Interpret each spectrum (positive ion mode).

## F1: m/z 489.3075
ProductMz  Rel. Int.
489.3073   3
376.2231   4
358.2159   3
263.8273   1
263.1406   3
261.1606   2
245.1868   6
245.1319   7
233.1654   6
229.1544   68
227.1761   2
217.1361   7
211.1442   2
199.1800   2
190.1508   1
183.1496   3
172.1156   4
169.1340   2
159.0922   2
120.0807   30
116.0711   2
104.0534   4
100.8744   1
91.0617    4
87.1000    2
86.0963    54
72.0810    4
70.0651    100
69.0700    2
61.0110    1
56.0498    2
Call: Level 3: related to the [M+H]+ ion of diprotin A, CCC(C)C(N)C(=O)N1CCCC1C(=O)NC(C(=O)O)C(C)CC, with +C9H9NO (+147.0684 Da). Formula C26H40N4O5, [M+H]+. Likely change: a phenylalanine residue added. Treat the relationship as a lead only. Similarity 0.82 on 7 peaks. It comes off at 4.8 min.
Peak assignments: 489.3073 = C26H41N4O5+ (precursor); 376.2231 = C20H30N3O4+; 358.2159 = C25H28NO+; 245.1319 = C19H17+; 233.1654 = C14H21N2O+; 229.1544 = C11H21N2O3+; 211.1442 = C11H19N2O2+; 183.1496 = C10H19N2O+; 116.0711 = C5H10NO2+; 86.0963 = C5H12N+; 70.0651 = C4H8N+; 69.0700 = C5H9+

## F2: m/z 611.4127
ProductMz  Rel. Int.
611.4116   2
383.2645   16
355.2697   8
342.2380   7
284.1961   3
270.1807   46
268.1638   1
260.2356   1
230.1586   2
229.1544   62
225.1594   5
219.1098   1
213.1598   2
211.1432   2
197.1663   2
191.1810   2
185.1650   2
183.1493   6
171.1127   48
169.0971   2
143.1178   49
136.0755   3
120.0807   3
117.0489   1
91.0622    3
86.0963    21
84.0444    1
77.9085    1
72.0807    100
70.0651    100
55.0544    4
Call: Ion C30H55N6O7+, likely [M+H]+ of C30H54N6O7; structure open. It comes off at 4.8 min.
Peak assignments: 611.4116 = C30H55N6O7+ (precursor); 383.2645 = C19H35N4O4+; 355.2697 = C18H35N4O3+; 342.2380 = C17H32N3O4+; 270.1807 = C13H24N3O3+; 229.1544 = C11H21N2O3+; 225.1594 = C12H21N2O2+; 183.1493 = C10H19N2O+; 171.1127 = C8H15N2O2+; 143.1178 = C7H15N2O+; 86.0963 = C5H12N+; 72.0807 = C4H10N+; 70.0651 = C4H8N+

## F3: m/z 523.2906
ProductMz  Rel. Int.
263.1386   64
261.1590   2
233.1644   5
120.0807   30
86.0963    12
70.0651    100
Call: Composition C29H39N4O5+; not identified further. It comes off at 4.8 min.
Peak assignments: 263.1386 = C14H19N2O3+; 233.1644 = C14H21N2O+; 120.0807 = C8H10N+; 86.0963 = C5H12N+; 70.0651 = C4H8N+

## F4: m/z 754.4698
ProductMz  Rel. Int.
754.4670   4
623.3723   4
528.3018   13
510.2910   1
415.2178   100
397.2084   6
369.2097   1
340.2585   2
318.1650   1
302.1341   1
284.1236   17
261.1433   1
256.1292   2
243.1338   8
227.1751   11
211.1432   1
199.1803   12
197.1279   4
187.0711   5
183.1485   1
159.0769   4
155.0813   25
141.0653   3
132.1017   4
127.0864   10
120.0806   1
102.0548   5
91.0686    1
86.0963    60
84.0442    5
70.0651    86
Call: Ion C36H64N7O10+, likely [M+H]+ of C36H63N7O10; structure open. It comes off at 4.8 min.
Peak assignments: 754.4670 = C36H64N7O10+ (precursor); 528.3018 = C24H42N5O8+; 415.2178 = C18H31N4O7+; 397.2084 = C18H29N4O6+; 284.1236 = C12H18N3O5+; 243.1338 = C11H19N2O4+; 227.1751 = C12H23N2O2+; 199.1803 = C11H23N2O+; 197.1279 = C10H17N2O2+; 187.0711 = C7H11N2O4+; 159.0769 = C6H11N2O3+; 155.0813 = C7H11N2O2+; 132.1017 = C6H14NO2+; 127.0864 = C6H11N2O+; 102.0548 = C4H8NO2+; 86.0963 = C5H12N+; 84.0442 = C4H6NO+; 70.0651 = C4H8N+

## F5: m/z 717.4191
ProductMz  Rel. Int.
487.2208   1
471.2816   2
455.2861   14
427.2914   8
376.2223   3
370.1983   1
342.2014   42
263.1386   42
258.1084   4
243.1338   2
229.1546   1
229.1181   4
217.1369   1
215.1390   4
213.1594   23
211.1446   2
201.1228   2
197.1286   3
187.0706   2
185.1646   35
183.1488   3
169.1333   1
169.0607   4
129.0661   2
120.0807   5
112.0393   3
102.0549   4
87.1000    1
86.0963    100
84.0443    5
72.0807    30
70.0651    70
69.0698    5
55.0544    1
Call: Ion C36H57N6O9+, likely [M+H]+ of C36H56N6O9; structure open. Likely class: Carboxylic acids and derivatives. It comes off at 4.8 min.
Peak assignments: 455.2861 = C22H39N4O6+; 427.2914 = C21H39N4O5+; 342.2014 = C16H28N3O5+; 263.1386 = C14H19N2O3+; 213.1594 = C11H21N2O2+; 185.1646 = C10H21N2O+; 120.0807 = C8H10N+; 86.0963 = C5H12N+; 84.0443 = C4H6NO+; 72.0807 = C4H10N+; 70.0651 = C4H8N+; 69.0698 = C5H9+
Ranked candidates for C36H56N6O9 [M+H]+: CCC(C)C(N)C(=O)NC(C(=O)NC(CCC(=O)O)C(=O)NC(C(=O)N1CCCC1C(=O)NC(Cc1ccccc1)C(=O)O)C(C)CC)C(C)C (in silico), p=10%; other, p=90%

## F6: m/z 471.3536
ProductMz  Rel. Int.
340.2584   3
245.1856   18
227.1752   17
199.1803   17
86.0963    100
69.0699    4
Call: Ion C24H47N4O5+, likely [M+H]+ of C24H46N4O5; structure open. It comes off at 4.8 min.
Peak assignments: 245.1856 = C12H25N2O3+; 227.1752 = C12H23N2O2+; 199.1803 = C11H23N2O+; 86.0963 = C5H12N+; 69.0699 = C5H9+

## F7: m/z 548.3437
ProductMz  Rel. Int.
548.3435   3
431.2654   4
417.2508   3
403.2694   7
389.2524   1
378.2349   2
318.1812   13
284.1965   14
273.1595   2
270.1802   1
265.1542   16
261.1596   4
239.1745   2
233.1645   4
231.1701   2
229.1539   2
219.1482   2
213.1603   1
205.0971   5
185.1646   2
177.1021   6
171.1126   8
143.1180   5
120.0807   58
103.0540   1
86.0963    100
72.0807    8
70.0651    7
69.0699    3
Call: Ion C28H46N5O6+, likely [M+H]+ of C28H45N5O6; structure open. Likely class: Polypeptides. It comes off at 4.9 min.
Peak assignments: 548.3435 = C28H46N5O6+ (precursor); 431.2654 = C23H35N4O4+; 403.2694 = C22H35N4O3+; 318.1812 = C17H24N3O3+; 284.1965 = C14H26N3O3+; 265.1542 = C14H21N2O3+; 261.1596 = C15H21N2O2+; 205.0971 = C11H13N2O2+; 177.1021 = C10H13N2O+; 171.1126 = C8H15N2O2+; 143.1180 = C7H15N2O+; 120.0807 = C8H10N+; 86.0963 = C5H12N+; 72.0807 = C4H10N+; 70.0651 = C4H8N+

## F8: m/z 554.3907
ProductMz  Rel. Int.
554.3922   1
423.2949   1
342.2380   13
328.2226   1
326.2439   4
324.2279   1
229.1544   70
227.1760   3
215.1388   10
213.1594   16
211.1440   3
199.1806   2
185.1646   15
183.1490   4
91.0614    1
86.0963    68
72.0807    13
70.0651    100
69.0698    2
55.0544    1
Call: Ion C28H52N5O6+, likely [M+H]+ of C28H51N5O6; structure open. Likely class: Polypeptides. It comes off at 4.9 min.
Peak assignments: 554.3922 = C28H52N5O6+ (precursor); 342.2380 = C17H32N3O4+; 229.1544 = C11H21N2O3+; 215.1388 = C10H19N2O3+; 213.1594 = C11H21N2O2+; 185.1646 = C10H21N2O+; 183.1490 = C10H19N2O+; 86.0963 = C5H12N+; 72.0807 = C4H10N+; 70.0651 = C4H8N+

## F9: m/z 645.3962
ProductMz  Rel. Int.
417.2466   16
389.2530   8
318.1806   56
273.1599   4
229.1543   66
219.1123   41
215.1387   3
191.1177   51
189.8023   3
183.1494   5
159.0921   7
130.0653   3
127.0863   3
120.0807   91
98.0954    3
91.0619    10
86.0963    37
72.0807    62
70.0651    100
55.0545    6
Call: Ion C33H53N6O7+, likely [M+H]+ of C33H52N6O7; structure open. Likely class: Polypeptides. It comes off at 4.9 min.
Peak assignments: 318.1806 = C17H24N3O3+; 229.1543 = C11H21N2O3+; 219.1123 = C12H15N2O2+; 191.1177 = C11H15N2O+; 183.1494 = C10H19N2O+; 159.0921 = C10H11N2+; 120.0807 = C8H10N+; 86.0963 = C5H12N+; 72.0807 = C4H10N+; 70.0651 = C4H8N+; 55.0545 = C4H7+

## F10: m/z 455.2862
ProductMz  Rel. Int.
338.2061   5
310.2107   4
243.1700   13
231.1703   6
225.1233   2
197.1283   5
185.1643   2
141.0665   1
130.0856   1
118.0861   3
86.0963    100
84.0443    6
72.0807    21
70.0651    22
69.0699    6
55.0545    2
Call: Composition C22H39N4O6+; not identified further. It comes off at 4.9 min.
Peak assignments: 338.2061 = C17H28N3O4+; 243.1700 = C12H23N2O3+; 231.1703 = C11H23N2O3+; 197.1283 = C10H17N2O2+; 86.0963 = C5H12N+; 84.0443 = C4H6NO+; 72.0807 = C4H10N+; 70.0651 = C4H8N+; 69.0699 = C5H9+

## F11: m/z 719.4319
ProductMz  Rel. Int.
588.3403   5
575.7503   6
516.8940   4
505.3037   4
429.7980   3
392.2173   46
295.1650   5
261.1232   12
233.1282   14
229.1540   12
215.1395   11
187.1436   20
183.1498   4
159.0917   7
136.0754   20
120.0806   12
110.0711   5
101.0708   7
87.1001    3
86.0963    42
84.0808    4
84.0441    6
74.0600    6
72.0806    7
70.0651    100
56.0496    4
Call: Ion C36H59N6O9+, likely [M+H]+ of C36H58N6O9; structure open. It comes off at 4.9 min.
Peak assignments: 392.2173 = C20H30N3O5+; 295.1650 = C15H23N2O4+; 261.1232 = C14H17N2O3+; 233.1282 = C13H17N2O2+; 229.1540 = C11H21N2O3+; 215.1395 = C10H19N2O3+; 187.1436 = C9H19N2O2+; 159.0917 = C10H11N2+; 136.0754 = C8H10NO+; 120.0806 = C8H10N+; 110.0711 = C5H8N3+; 101.0708 = C4H9N2O+; 86.0963 = C5H12N+; 84.0808 = C5H10N+; 84.0441 = C4H6NO+; 74.0600 = C3H8NO+; 72.0806 = C4H10N+; 70.0651 = C4H8N+; 56.0496 = C3H6N+

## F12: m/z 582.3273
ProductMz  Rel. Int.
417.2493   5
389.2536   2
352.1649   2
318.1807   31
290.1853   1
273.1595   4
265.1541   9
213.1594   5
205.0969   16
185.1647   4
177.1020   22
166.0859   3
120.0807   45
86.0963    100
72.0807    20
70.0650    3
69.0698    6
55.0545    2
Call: Ion C31H44N5O6+, likely [M+H]+ of C31H43N5O6; structure open. It comes off at 4.9 min.
Peak assignments: 417.2493 = C22H33N4O4+; 318.1807 = C17H24N3O3+; 265.1541 = C14H21N2O3+; 213.1594 = C11H21N2O2+; 205.0969 = C11H13N2O2+; 185.1647 = C10H21N2O+; 177.1020 = C10H13N2O+; 120.0807 = C8H10N+; 86.0963 = C5H12N+; 72.0807 = C4H10N+; 69.0698 = C5H9+
Ranked candidates for C31H43N5O6 [M+H]+: CCC(C)C(NC(=O)C(Cc1ccccc1)NC(=O)CN)C(=O)NC(C(=O)NC(Cc1ccccc1)C(=O)O)C(C)C (in silico), p=20%; other, p=80%

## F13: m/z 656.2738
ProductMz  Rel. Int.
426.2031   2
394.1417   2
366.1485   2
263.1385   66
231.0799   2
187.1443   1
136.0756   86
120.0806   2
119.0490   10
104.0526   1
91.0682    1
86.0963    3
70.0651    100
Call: Composition C32H42N5O8S+; not identified further. Likely class: Carboxylic acids and derivatives. It comes off at 4.9 min.
Peak assignments: 263.1385 = C14H19N2O3+; 136.0756 = C8H10NO+; 119.0490 = C8H7O+; 70.0651 = C4H8N+

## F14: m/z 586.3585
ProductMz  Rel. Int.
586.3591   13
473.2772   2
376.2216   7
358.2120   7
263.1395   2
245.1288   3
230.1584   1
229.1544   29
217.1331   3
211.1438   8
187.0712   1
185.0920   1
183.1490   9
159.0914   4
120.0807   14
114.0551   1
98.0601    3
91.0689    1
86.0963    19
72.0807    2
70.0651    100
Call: Ion C31H48N5O6+, likely [M+H]+ of C31H47N5O6; structure open. Likely class: Polypeptides. It comes off at 5.0 min.
Peak assignments: 586.3591 = C31H48N5O6+ (precursor); 376.2216 = C20H30N3O4+; 358.2120 = C20H28N3O3+; 229.1544 = C11H21N2O3+; 211.1438 = C11H19N2O2+; 183.1490 = C10H19N2O+; 120.0807 = C8H10N+; 86.0963 = C5H12N+; 70.0651 = C4H8N+

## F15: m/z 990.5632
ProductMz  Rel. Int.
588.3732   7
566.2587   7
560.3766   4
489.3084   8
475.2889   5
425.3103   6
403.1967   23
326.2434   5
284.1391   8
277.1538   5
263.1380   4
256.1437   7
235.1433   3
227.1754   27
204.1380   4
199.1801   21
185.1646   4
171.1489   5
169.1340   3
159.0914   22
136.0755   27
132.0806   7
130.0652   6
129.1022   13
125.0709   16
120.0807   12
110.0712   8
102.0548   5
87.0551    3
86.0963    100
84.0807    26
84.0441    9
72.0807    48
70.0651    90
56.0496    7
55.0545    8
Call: Ion C51H76N9O11+, likely [M+H]+ of C51H75N9O11; structure open. It comes off at 5.0 min.
Peak assignments: 475.2889 = C24H43O9+; 326.2434 = C17H32N3O3+; 284.1391 = C16H18N3O2+; 277.1538 = C15H21N2O3+; 256.1437 = C15H18N3O+; 227.1754 = C12H23N2O2+; 204.1380 = C13H18NO+; 199.1801 = C11H23N2O+; 171.1489 = C9H19N2O+; 159.0914 = C10H11N2+; 136.0755 = C8H10NO+; 132.0806 = C9H10N+; 130.0652 = C9H8N+; 129.1022 = C6H13N2O+; 125.0709 = C6H9N2O+; 120.0807 = C8H10N+; 110.0712 = C5H8N3+; 102.0548 = C4H8NO2+; 86.0963 = C5H12N+; 84.0807 = C5H10N+; 84.0441 = C4H6NO+; 72.0807 = C4H10N+; 70.0651 = C4H8N+; 56.0496 = C3H6N+; 55.0545 = C4H7+

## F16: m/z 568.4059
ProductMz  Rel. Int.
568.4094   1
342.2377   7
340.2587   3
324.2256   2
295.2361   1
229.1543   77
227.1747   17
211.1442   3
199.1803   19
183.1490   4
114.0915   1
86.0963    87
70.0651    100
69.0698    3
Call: Ion C29H54N5O6+, likely [M+H]+ of C29H53N5O6; structure open. It comes off at 5.0 min.
Peak assignments: 568.4094 = C29H54N5O6+ (precursor); 342.2377 = C17H32N3O4+; 229.1543 = C11H21N2O3+; 227.1747 = C12H23N2O2+; 199.1803 = C11H23N2O+; 86.0963 = C5H12N+; 70.0651 = C4H8N+

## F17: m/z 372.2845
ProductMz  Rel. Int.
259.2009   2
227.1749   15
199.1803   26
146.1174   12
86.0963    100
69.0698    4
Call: Ion C19H38N3O4+, likely [M+H]+ of C19H37N3O4; structure open. It comes off at 5.0 min.
Peak assignments: 227.1749 = C12H23N2O2+; 199.1803 = C11H23N2O+; 146.1174 = C7H16NO2+; 86.0963 = C5H12N+; 69.0698 = C5H9+

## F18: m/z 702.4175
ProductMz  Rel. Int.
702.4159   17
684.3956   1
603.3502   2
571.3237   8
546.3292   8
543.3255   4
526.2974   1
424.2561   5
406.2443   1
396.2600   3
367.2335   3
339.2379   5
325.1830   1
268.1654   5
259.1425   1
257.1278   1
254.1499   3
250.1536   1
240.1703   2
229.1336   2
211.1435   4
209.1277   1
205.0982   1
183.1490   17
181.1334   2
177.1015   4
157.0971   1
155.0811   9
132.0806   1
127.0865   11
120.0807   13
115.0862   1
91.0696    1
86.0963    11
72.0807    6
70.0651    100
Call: Ion C35H56N7O8+, likely [M+H]+ of C35H55N7O8; structure open. Likely class: Polypeptides. It comes off at 5.0 min.
Peak assignments: 702.4159 = C35H56N7O8+ (precursor); 571.3237 = C29H43N6O6+; 546.3292 = C28H44N5O6+; 268.1654 = C13H22N3O3+; 183.1490 = C10H19N2O+; 155.0811 = C7H11N2O2+; 127.0865 = C6H11N2O+; 120.0807 = C8H10N+; 86.0963 = C5H12N+; 72.0807 = C4H10N+; 70.0651 = C4H8N+

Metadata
Organism: Mus musculus
Instrument: Q Exactive
Preparation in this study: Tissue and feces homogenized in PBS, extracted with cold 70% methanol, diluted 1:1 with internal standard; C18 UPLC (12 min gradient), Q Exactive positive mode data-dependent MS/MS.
Sample: genotype: wild type; material: duodenum; extract: 70% methanol
Study: BAAT knockout mouse metabolome
Repository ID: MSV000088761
